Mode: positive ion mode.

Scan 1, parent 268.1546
strong (>30%): 105.0699 [C8H9+] 250.1436 [C14H20NO3+ (loss of H2O)]
medium (5-30%): 72.0810 [C4H10N+] 73.0287 [C3H5O2+] 87.0441 [C4H7O2+] 89.0597 120.0807 [C8H10N+] 133.0859 134.0965 [C9H12N+] 197.1285 222.1239 251.1471
weak (<5%): 70.0654 [C4H8N+] 232.1330 [C14H18NO2+ (loss of 2 H2O)]
Call: Likely formula C14H21NO4 ([M+H]+, ion C14H22NO4+). Retention 2.0 min.
Possible structures for C14H21NO4 [M+H]+ (probability): CC1OC(O)C(NCCc2ccccc2)C(O)C1O (in silico) (0.11) | 2-methyl-6-(2-phenylethylamino)oxane-3,4,5-triol, CC1OC(NCCc2ccccc2)C(O)C(O)C1O (0.05) | something else (0.84)

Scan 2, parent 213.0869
strong (>30%): 109.0760 [C6H9N2+] 123.0552 [C6H7N2O+ (loss of C3H6O3)] 189.0433
medium (5-30%): 56.9652 81.0448 [C4H5N2+] 95.0603 [C5H7N2+] 141.0146 141.0656 [C6H9N2O2+ (loss of C3H4O2)] 150.0200 151.0865 [C8H11N2O+ (loss of CH2O3)] 161.9579 167.0450 [C7H7N2O3+ (loss of C2H6O)] 171.0326 185.0556 [C7H9N2O4+ (loss of C2H4)] 195.0764 [C9H11N2O3+ (loss of H2O)] 198.0485 207.0539 213.0875 [precursor]
weak (<5%): 132.0094
Call: Likely formula C9H12N2O4 ([M+H]+, ion C9H13N2O4+). Retention 1.7 min.

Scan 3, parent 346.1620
strong (>30%): 72.0810 [C4H10N+] 86.0965 [C5H12N+] 102.0913 [C5H12NO+] 114.0914 [C6H12NO+] 142.0863 [C7H12NO2+] 199.1805 [C11H23N2O+] 205.0818 [C7H13N2O5+]
medium (5-30%): 70.0655 [C4H8N+] 81.0700 [C6H9+] 84.0809 [C5H10N+] 87.0441 [C4H7O2+] 88.0394 [C3H6NO2+] 90.0550 [C3H8NO2+] 123.1167 [C9H15+] 124.0392 [C6H6NO2+] 136.0756 [C8H10NO+] 144.0808 [C10H10N+] 145.0610 [C5H9N2O3+] 159.0765 [C6H11N2O3+] 170.0451 [C7H8NO4+] 187.0714 [C7H11N2O4+] 227.1754 [C12H23N2O2+]
Call: Likely formula C14H23N3O7 ([M+H]+, ion C14H24N3O7+). Retention 1.2 min.
Possible structures for C14H23N3O7 [M+H]+ (probability): CC(=O)NC(C(=O)NC(CC(=O)O)C(=O)NC(C)C(=O)O)C(C)C (in silico) (0.12) | something else (0.88)

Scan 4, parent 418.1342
strong (>30%): 134.0600 [C8H8NO+] 150.0550 [C8H8NO2+] 178.0498 [C9H8NO3+] 179.0339 [C9H7O4+] 182.0448 [C8H8NO4+] 196.0603 [C9H10NO4+] 238.0709 [C11H12NO5+]
medium (5-30%): 60.0448 [C2H6NO+] 70.0654 [C4H8N+] 106.0651 [C7H8N+] 110.0712 116.0705 [C5H10NO2+] 122.0600 [C7H8NO+] 132.0445 [C8H6NO+] 136.0393 [C7H6NO2+] 151.0390 [C8H7O3+] 160.0393 [C9H6NO2+] 171.0763 192.0651 [C10H10NO3+] 220.0604 [C11H10NO4+] 280.0809 [C13H14NO6+] 349.1834
Call: Ion formula C17H24NO11+; adduct and structure open. Retention 2.2 min.

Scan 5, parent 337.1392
strong (>30%): 146.0600 [C9H8NO+] 177.0434 188.0552 [C7H10NO5+] 188.0709 [C11H10NO2+] 190.1074 [C8H16NO4+] 229.0971 [C13H13N2O2+] 291.0746 [C14H13NO6+•] 302.1010 [C16H16NO5+ (loss of H2O + NH3)]
medium (5-30%): 75.0442 [C3H7O2+] 120.0806 [C8H10N+] 130.0651 [C9H8N+] 132.0807 [C9H10N+] 138.0551 [C7H8NO2+] 144.0807 [C10H10N+] 156.0807 [C11H10N+] 202.0862 [C12H12NO2+] 221.0699 230.0690 [C12H10N2O3+•] 246.1121 [C14H16NO3+ (loss of C2H5NO3)] 300.1435 301.1181 [C16H17N2O4+ (loss of 2 H2O)] 319.1287 [C16H19N2O5+ (loss of H2O)]
Call: Likely formula C16H20N2O6 ([M+H]+, ion C16H21N2O6+). Retention 1.0 min.

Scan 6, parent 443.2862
strong (>30%): 70.0654 [C4H8N+] 217.1184 [C9H17N2O4+]
medium (5-30%): 86.0965 [C5H12N+] 199.1804 [C11H23N2O+]
weak (<5%): 89.0597 199.1075 [C9H15N2O3+] 218.1217
Call: Likely formula C21H38N4O6 ([M+H]+, ion C21H39N4O6+). Likely class: Polypeptides. Retention 2.2 min.
Possible structures for C21H38N4O6 [M+H]+ (probability): CCC(C)C(N)C(=O)NC(C(=O)N1CCCC1C(=O)NC(C(=O)O)C(C)O)C(C)CC (in silico) (0.05) | CCC(C)C(NC(=O)C(N)CC(C)C)C(=O)N1CCCC1C(=O)NC(C(=O)O)C(C)O (in silico) (0.04) | CCC(C)C(N)C(=O)NC(CC(C)C)C(=O)N1CCCC1C(=O)NC(C(=O)O)C(C)O (in silico) (0.03) | something else (0.88)

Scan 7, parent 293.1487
strong (>30%): 144.0808 [C10H10N+]
medium (5-30%): 70.0654 [C4H8N+] 72.0810 [C4H10N+] 161.0647 185.1073 [C12H13N2+] 246.1122 [C14H16NO3+ (loss of CH5NO)] 258.1119 [C15H16NO3+ (loss of H2O + NH3)] 275.1386 [C15H19N2O3+ (loss of H2O)] 293.1490 [precursor]
weak (<5%): 143.1177 [C7H15N2O+] 145.0840 156.0807 [C11H10N+]
Call: Likely formula C15H20N2O4 ([M+H]+, ion C15H21N2O4+). Retention 1.6 min.
Possible structures for C15H20N2O4 [M+H]+ (probability): 2-[2-(1H-indol-3-yl)ethylamino]oxane-3,4,5-triol, OC1COC(NCCc2c[nH]c3ccccc23)C(O)C1O (0.08) | OCC(O)C(O)C(O)C1NCCc2c1[nH]c1ccccc21 (in silico) (0.08) | something else (0.84)

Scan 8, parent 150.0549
strong (>30%): 94.0651 [C6H8N+ (loss of C2O2)] 150.0549 [precursor]
medium (5-30%): 56.9652 67.0545 [C5H7+ (loss of C3HNO2)] 100.0242 105.9629 106.0651 [C7H8N+ (loss of CO2)] 122.0600 [C7H8NO+ (loss of CO)] 128.0191 129.0202
weak (<5%): 57.0703 84.9598 85.0648 89.0597 95.0491 [C6H7O+ (loss of C2HNO)] 105.0033 105.0332 [C7H5O+ (loss of CH3NO)] 115.0228 118.0348 122.0193 138.0255 146.0297
Call: Ion formula C8H8NO2+; adduct and structure open. Retention 0.6 min.

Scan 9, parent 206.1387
strong (>30%): 76.0759 [C3H10NO+] 188.1281 [C9H18NO3+ (loss of H2O)] 206.1386 [precursor]
medium (5-30%): 58.0656 [C3H8N+] 74.0239 [C2H4NO2+] 85.0649 [C5H9O+] 95.0491 [C6H7O+] 102.0549 [C4H8NO2+] 103.0753 [C5H11O2+] 120.0808 170.1175 [C9H16NO2+ (loss of 2 H2O)]
weak (<5%): 166.0863
Call: [M+H]+, C9H19NO4, CC(C)(CO)C(O)C(=O)NCCCO, Dexpanthenol [level 2]. (Fatty Acyls). Retention 0.5 min.

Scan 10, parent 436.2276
strong (>30%): 126.0550 [C6H8NO2+] 138.0550 [C7H8NO2+] 144.0655 [C6H10NO3+] 186.0761 [C8H12NO4+] 204.0867 [C8H14NO5+] 233.1495 [C10H21N2O4+]
medium (5-30%): 60.0449 [C2H6NO+] 74.0603 [C3H8NO+] 84.0445 [C4H6NO+] 86.0964 [C5H12N+] 96.0443 [C5H6NO+] 98.0600 [C5H8NO+] 132.1019 [C6H14NO2+] 150.0552 [C8H8NO2+] 163.0348 [C4H7N2O5+] 168.0656 [C8H10NO3+] 178.0500 [C9H8NO3+] 187.1441 [C9H19N2O2+] 196.0606 [C9H10NO4+] 215.1387 [C10H19N2O3+] 238.0706 [C11H12NO5+] 277.0959
Call: Likely formula C18H33N3O9 ([M+H]+, ion C18H34N3O9+). Likely class: Organooxygen compounds. Retention 0.7 min.
Possible structures for C18H33N3O9 [M+H]+ (probability): CC(=O)NC1C(OC(C)C(N)C(=O)NC(CC(C)C)C(=O)O)OC(CO)C(O)C1O (in silico) (0.10) | CCC(C)C(NC(=O)C(N)C(C)OC1OC(CO)C(O)C(O)C1NC(C)=O)C(=O)O (in silico) (0.06) | something else (0.84)

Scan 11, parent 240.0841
strong (>30%): 73.0286 [C3H5O2+] 89.0597 [C4H9O2+] 133.0859 156.0267 [C4H7NNaO4+ (loss of C5H8O)] 195.1228 240.0848 [precursor]
medium (5-30%): 84.9597 90.0630 177.1126 179.1178 193.0172 211.0278 216.0544 222.1099 223.1180
weak (<5%): 107.0702 [C4H11O3+] 151.0965 167.1180 223.1446
Call: Ion formula C9H15NNaO5+; adduct and structure open. Another ion of the same compound would help confirm this. Retention 1.0 min.

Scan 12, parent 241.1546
strong (>30%): 167.1179 [C9H15N2O+ (loss of C3H6O2)] 179.1178 [C10H15N2O+ (loss of C2H6O2)] 241.1545 [precursor]
medium (5-30%): 73.0286 [C3H5O2+] 89.0597 133.0859 150.1151 156.0265 166.1101 177.1385 [C11H17N2+ (loss of CH2O2 + H2O)] 195.1244 [C11H17NO2+•] 205.1336 [C12H17N2O+ (loss of 2 H2O)] 223.1438 [C12H19N2O2+ (loss of H2O)]
weak (<5%): 84.9597 122.0963 [C8H12N+] 123.0916 [C7H11N2+] 161.0648
Call: Likely formula C12H20N2O3 ([M+H]+, ion C12H21N2O3+). Retention 1.0 min.

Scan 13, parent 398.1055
strong (>30%): 380.0953 [C15H19NNaO9+ (loss of H2O)] 398.1049 [precursor]
medium (5-30%): 70.0654 [C4H8N+] 73.0287 [C3H5O2+] 81.0701 [C6H9+] 84.0809 [C5H10N+] 86.0966 [C5H12N+] 89.0596 [C4H9O2+] 98.0599 [C5H8NO+] 110.0716 116.0709 [C5H10NO2+] 126.0547 [C6H8NO2+] 138.0549 [C7H8NO2+] 206.0422 [C8H9NNaO4+] 258.0742 [C12H13NNaO4+] 298.0995 310.0883 318.0938 [C14H17NNaO6+ (loss of CH4O4)] 320.0738 [C13H15NNaO7+ (loss of C2H6O3)] 336.1049 [C14H19NNaO7+ (loss of CH2O3)] 338.0833 [C13H17NNaO8+ (loss of C2H4O2)] 375.0910
Call: Tentative composition C15H21NNaO10+. Retention 1.1 min.

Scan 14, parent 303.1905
strong (>30%): 86.0965 [C5H12N+] 112.0756 [C6H10NO+] 140.1069 [C8H14NO+] 174.1125 [C8H16NO3+] 267.1699 [C14H23N2O3+ (loss of 2 H2O)] 285.1802 [C14H25N2O4+ (loss of H2O)]
medium (5-30%): 72.0810 [C4H10N+] 85.0285 [C4H5O2+] 110.0712 126.0913 [C7H12NO+] 156.1020 [C8H14NO2+] 157.1335 [C8H17N2O+] 159.1128 [C7H15N2O2+] 172.0965 [C8H14NO3+] 177.0435 183.1010 [C10H15O3+] 185.1651 [C10H21N2O+] 198.1123 [C10H16NO3+] 211.0275 230.0699 231.0726 303.1911 [precursor]
Call: Tentative composition C14H27N2O5+. Retention 1.0 min.

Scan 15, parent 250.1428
strong (>30%): 105.0699 [C8H9+] 250.1435 [precursor]
medium (5-30%): 56.9652 72.0810 [C4H10N+] 84.9597 87.0441 [C4H7O2+] 116.9861 134.0965 [C9H12N+] 162.0912 [C10H12NO+ (loss of C4H8O2)] 176.1070 [C11H14NO+ (loss of C3H6O2)] 193.9456 232.1350 232.9281
weak (<5%): 86.0967 [C5H12N+] 98.9754 192.1013 [C11H14NO2+ (loss of C3H6O)]
Call: Ion formula C14H20NO3+; adduct and structure open. Retention 1.6 min.

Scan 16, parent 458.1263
strong (>30%): 70.0654 [C4H8N+] 144.0808 [C10H10N+]
medium (5-30%): 72.0810 [C4H10N+] 86.0965 [C5H12N+] 110.0714 126.0551 [C6H8NO2+] 134.0601 [C8H8NO+] 138.0549 [C7H8NO2+] 145.0845 161.1073 164.1072 [C10H14NO+] 200.1283 [C10H18NO3+] 229.1558 [C14H22NaO+] 261.1604 277.0659 305.1566 324.0592 336.1050 [C14H19NNaO7+] 337.0896 [C14H18NaO8+] 349.1846 373.1760 440.1154 [C17H23NNaO11+ (loss of H2O)]
Call: Likely formula C17H25NO12 ([M+Na]+, ion C17H25NNaO12+). Another ion of the same compound would help confirm this. Retention 1.2 min.

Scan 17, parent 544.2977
strong (>30%): 70.0654 [C4H8N+] 245.1130 [C10H17N2O5+]
medium (5-30%): 72.0810 [C4H10N+] 138.0552 [C7H8NO2+] 171.1127 [C8H15N2O2+] 171.1492 [C9H19N2O+] 199.1440 [C10H19N2O2+] 346.1612 [C14H24N3O7+]
weak (<5%): 148.0605 [C5H10NO4+] 199.1075 [C9H15N2O3+] 246.1167
Call: Likely formula C24H41N5O9 ([M+H]+, ion C24H42N5O9+). Likely class: Polypeptides. Retention 1.1 min.
Possible structures for C24H41N5O9 [M+H]+ (probability): CC(C)C(N)C(=O)NC(C(=O)NC(C(=O)N1CCCC1C(=O)NC(CCC(=O)O)C(=O)O)C(C)O)C(C)C (in silico) (0.16) | something else (0.84)

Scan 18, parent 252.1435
strong (>30%): 56.9652 87.0441 [C4H7O2+] 89.0597 [C4H9O2+] 103.0390 [C4H7O3+] 121.0859 [C5H13O3+] 131.0703 [C6H11O3+] 133.0859 191.9413 207.1229 [C9H19O5+ (loss of CH3NO)] 235.1178 [C10H19O6+ (loss of NH3)]
medium (5-30%): 59.0495 [C3H7O+] 72.0811 84.0808 84.9598 86.0965 91.0543 [C7H7+] 142.1224 189.0433 200.9464 207.0541 234.9512 248.0801
Call: Ion formula C10H22NO6+; adduct and structure open. Retention 1.4 min.

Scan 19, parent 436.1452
strong (>30%): 150.0548 [C8H8NO2+] 178.0498 [C9H8NO3+] 179.0338 [C9H7O4+] 196.0602 [C9H10NO4+] 238.0713 [C11H12NO5+]
medium (5-30%): 60.0449 [C2H6NO+] 70.0655 [C4H8N+] 109.0052 126.0549 [C6H8NO2+] 134.0598 [C8H8NO+] 136.0392 [C7H6NO2+] 138.0551 [C7H8NO2+] 151.0391 [C8H7O3+] 160.0406 182.0447 [C8H8NO4+] 192.0655 [C10H10NO3+] 220.0608 [C11H10NO4+] 280.0822 298.0903 340.1035 [C15H18NO8+ (loss of C2H8O4)] 358.1128 [C15H20NO9+ (loss of C2H6O3)] 400.1230 [C17H22NO10+ (loss of 2 H2O)]
Call: Ion formula C17H26NO12+; adduct and structure open. Retention 1.2 min.

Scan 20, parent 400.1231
strong (>30%): 70.0655 [C4H8N+] 134.0601 [C8H8NO+] 150.0548 [C8H8NO2+] 178.0499 [C9H8NO3+] 179.0338 [C9H7O4+] 182.0448 [C8H8NO4+] 196.0603 [C9H10NO4+] 238.0706 [C11H12NO5+]
medium (5-30%): 60.0448 [C2H6NO+] 72.0810 [C4H10N+] 73.0285 [C3H5O2+] 86.0964 [C5H12N+] 89.0600 [C4H9O2+] 126.0546 [C6H8NO2+] 132.0446 [C8H6NO+] 136.0391 [C7H6NO2+] 144.0807 [C10H10N+] 151.0389 [C8H7O3+] 177.0497 215.1385 220.0599 [C11H10NO4+] 229.1549
Call: Ion formula C17H22NO10+; adduct and structure open. Retention 1.7 min.

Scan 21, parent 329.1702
strong (>30%): 183.1128 [C9H15N2O2+]
medium (5-30%): 70.0654 [C4H8N+] 89.0597 [C4H9O2+] 97.0760 [C5H9N2+] 197.1283 [C10H17N2O2+] 329.1701 [precursor]
Call: Likely formula C15H24N2O6 ([M+H]+, ion C15H25N2O6+). Retention 0.7 min.

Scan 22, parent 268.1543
strong (>30%): 105.0699 [C8H9+] 250.1436 [C14H20NO3+ (loss of H2O)]
medium (5-30%): 123.0441 134.0964 [C9H12N+] 239.0226 240.0260 251.1470 257.0330 258.0364
weak (<5%): 232.1332 [C14H18NO2+ (loss of 2 H2O)] 268.1541 [precursor]
Call: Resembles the [M+H]+ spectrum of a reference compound (OCC(O)C(O)C(O)C(CO)NCCc1ccccc1, m/z 286.1649); the precursor differs by -H2O. That gives C14H22NO4+. The link is tentative. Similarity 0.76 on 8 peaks. Retention 1.5 min.

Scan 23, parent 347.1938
strong (>30%): 74.0603 [C3H8NO+] 86.0965 [C5H12N+] 89.0597 [C4H9O2+] 143.0814 [C6H11N2O2+] 171.0764 [C7H11N2O3+] 188.1031 [C7H14N3O3+] 197.0921 [C9H13N2O3+] 201.1233 [C9H17N2O3+] 201.1596 [C10H21N2O2+] 216.0982 [C8H14N3O4+] 329.1773
medium (5-30%): 72.0810 [C4H10N+] 84.0809 [C5H10N+] 87.0554 [C3H7N2O+] 129.0658 [C5H9N2O2+] 132.1017 [C6H14NO2+] 133.0859 186.1122 [C9H16NO3+] 197.1284 [C10H17N2O2+] 239.1503 [C11H19N4O2+] 284.1600 [C13H22N3O4+ (loss of CH5NO2)] 293.1489
Call: Likely formula C14H26N4O6 ([M+H]+, ion C14H27N4O6+). Retention 0.6 min.
Possible structures for C14H26N4O6 [M+H]+ (probability): Asn-Thr-Leu, CC(C)CC(NC(=O)C(NC(=O)C(N)CC(N)=O)C(C)O)C(=O)O (0.12) | Asn-Thr-Ile, CCC(C)C(NC(=O)C(NC(=O)C(N)CC(N)=O)C(C)O)C(=O)O (0.06) | something else (0.82)

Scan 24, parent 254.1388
strong (>30%): 105.0699 [C8H9+] 236.1281 [C13H18NO3+ (loss of H2O)]
medium (5-30%): 72.0810 [C4H10N+] 73.0286 [C3H5O2+] 87.0441 [C4H7O2+] 89.0597 [C4H9O2+] 103.0389 [C4H7O3+] 134.0965 [C9H12N+] 183.1128 195.1127 218.1179 [C13H16NO2+ (loss of 2 H2O)] 237.1321 254.1371 [precursor]
weak (<5%): 84.9598 120.0808 [C8H10N+] 136.0757 [C8H10NO+] 213.9226 236.1757
Call: Likely formula C13H19NO4 ([M+H]+, ion C13H20NO4+). Likely class: Benzene and substituted derivatives. Retention 1.0 min.

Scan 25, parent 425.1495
strong (>30%): 75.0443 [C3H7O2+] 108.0444 [C6H6NO+] 124.0869 [C6H10N3+] 204.0438 425.1488 [precursor]
medium (5-30%): 70.0654 [C4H8N+] 92.0494 [C6H6N+] 93.0573 94.0651 [C6H8N+] 122.0601 [C7H8NO+] 124.0393 [C6H6NO2+] 156.0114 [C6H6NO2S+] 213.1241 [C10H17N2O3+] 238.1073 [C12H16NO4+] 279.0905 [C12H15N4O2S+] 302.0683 [C12H16NO6S+]
weak (<5%): 72.0810 [C4H10N+] 85.0285 [C4H5O2+] 116.0706 [C5H10NO2+] 118.0651 [C8H8N+] 160.0757 [C10H10NO+] 321.1238
Call: Likely formula C18H24N4O6S ([M+H]+, ion C18H25N4O6S+). Retention 2.1 min.
Possible structures for C18H24N4O6S [M+H]+ (probability): Cc1cc(C)nc(NS(=O)(=O)c2ccc(NC3OC(C)C(O)C(O)C3O)cc2)n1 (in silico) (0.21) | something else (0.79)

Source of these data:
Organism or sample type: Homo sapiens
Mass spectrometer: Q Exactive
Study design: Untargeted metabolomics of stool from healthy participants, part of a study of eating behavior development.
Clinical group: healthy
Material: stool
Method: C18 RP-UHPLC, Q Exactive, positive mode
Extract: ethanol-water (9:1)
Dataset: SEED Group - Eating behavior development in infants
